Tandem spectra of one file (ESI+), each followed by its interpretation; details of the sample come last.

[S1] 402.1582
strong (>30%): 149.0235 [C8H5O3+] 256.0276 [C10H10NO5S+]
medium (5-30%): 111.1169 [C8H15+] 274.0381 [C10H12NO6S+] 367.1751
weak (<5%): 108.0115 [C2H6NO2S+] 259.1332 303.1588 321.1696 349.1644
Annotation?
Likely formula C18H27NO7S ([M+H]+, ion C18H28NO7S+). Class: Benzene and substituted derivatives. (p = 0.97). RT = 381 s

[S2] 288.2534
strong (>30%): 288.2538 [C16H34NO3+ precursor]
medium (5-30%): 85.0286 [C4H5O2+] 155.1431 [C10H19O+] 235.1330 253.1438
weak (<5%): 81.0701 [C6H9+] 85.1013 [C6H13+] 95.0856 [C7H11+] 193.1223 229.1436
What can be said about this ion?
Ion formula C16H34NO3+; adduct and structure open. (p = 0.94). RT = 386 s

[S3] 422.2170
strong (>30%): 81.0701 [C6H9+] 107.0856 [C8H11+] 323.1653 341.1764 359.1867 369.1704 [C22H25O5+ (loss of 2 H2O + NH3)] 387.1814 [C22H27O6+ (loss of H2O + NH3)] 387.2203 405.1926
medium (5-30%): 119.0857 [C9H11+]
What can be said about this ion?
Ion formula C22H32NO7+; adduct and structure open. (p = 0.97). RT = 449 s

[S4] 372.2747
strong (>30%): 81.0701 [C6H9+] 85.0286 [C4H5O2+] 95.0856 [C7H11+] 372.2750 [C20H38NO5+ precursor]
medium (5-30%): 109.1012 [C8H13+] 115.0754 [C6H11O2+] 151.1482 [C11H19+] 175.1482 [C13H19+] 193.1588 [C13H21O+] 295.1905 [C17H27O4+ (loss of C3H11NO)]
What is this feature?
Lipid: CAR 13:1;O (C20H37NO5, [M+H]+). Only the carbons, unsaturation and extra oxygens of the chain are known. RT = 379 s

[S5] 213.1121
strong (>30%): 111.0441 [C6H7O2+] 121.1012 131.0856 [C10H11+ (loss of CH6O4)] 149.0962 [C10H13O+ (loss of CH2O2 + H2O)] 151.1118 [C10H15O+ (loss of CH2O3)] 167.1067 [C10H15O2+ (loss of CH2O2)] 177.0910 [C11H13O2+ (loss of 2 H2O)] 195.1016 [C11H15O3+ (loss of H2O)]
medium (5-30%): 93.0699 [C7H9+] 213.1116 [C11H17O4+ precursor]
What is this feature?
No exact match. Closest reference: Loliolide, CC1(C)CC(O)CC2(C)OC(=O)C=C12 ([M+H]+ 197.1172), shifted by +15.9949 (+O). Likely C11H16O4, observed as [M+H]+. The scaffold is a hypothesis. RT = 393 s

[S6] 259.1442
strong (>30%): 214.1228 [C14H16NO+ (loss of CH3NO)] 242.1180 [C15H16NO2+ (loss of NH3)] 244.1210 [C14H16N2O2+•] 259.1454 [C15H19N2O2+ precursor]
medium (5-30%): 121.1013 [C9H13+] 163.1120 [C11H15O+ (loss of C4H4N2O)] 164.1153 191.1070 [C12H15O2+ (loss of C3H4N2)] 224.1368 243.1132 [C14H15N2O2+ (loss of CH4)]
Identity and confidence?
Likely formula C15H18N2O2 ([M+H]+, ion C15H19N2O2+). (p = 0.88). RT = 364 s

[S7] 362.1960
strong (>30%): 111.0441 [C6H7O2+] 136.0758 [C8H10NO+] 165.0548 [C9H9O3+] 181.1224 [C11H17O2+] 182.0813 [C9H12NO3+] 316.1915 [C19H26NO3+ (loss of CH2O2)] 362.1999 [C20H28NO5+ precursor]
medium (5-30%): 135.1169 [C10H15+] 163.1118 [C11H15O+] 345.1695 [C20H25O5+ (loss of NH3)]
What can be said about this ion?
Ion formula C20H28NO5+; adduct and structure open. Class: Carboxylic acids and derivatives. (p = 0.99). RT = 445 s

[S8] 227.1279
strong (>30%): 111.0441 [C6H7O2+] 149.0963 [C10H13O+ (loss of C2H6O3)] 151.1119 [C10H15O+ (loss of C2H4O3)] 167.1068 [C10H15O2+ (loss of C2H4O2)] 177.0911 [C11H13O2+ (loss of CH6O2)] 195.1017 [C11H15O3+ (loss of CH4O)] 213.1123
medium (5-30%): 121.1013 [C9H13+] 131.0856 [C10H11+ (loss of C2H8O4)] 133.1012 [C10H13+ (loss of C2H6O4)]
What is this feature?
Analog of Methyl jasmonate (CCC=CCC1C(=O)CCC1CC(=O)OC); mass difference +1.9793, +O -CH2. Formula C12H18O4, [M+H]+. The link is tentative. RT = 432 s

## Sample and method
Source given for the study: environmental samples
MS platform: Q Exactive
Study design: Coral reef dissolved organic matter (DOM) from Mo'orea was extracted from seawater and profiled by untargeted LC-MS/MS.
Method: Q Exactive LC-MS/MS, PPL extract
Setting: coral reef, Mo'orea
Material: seawater DOM (PPL extract)
Study: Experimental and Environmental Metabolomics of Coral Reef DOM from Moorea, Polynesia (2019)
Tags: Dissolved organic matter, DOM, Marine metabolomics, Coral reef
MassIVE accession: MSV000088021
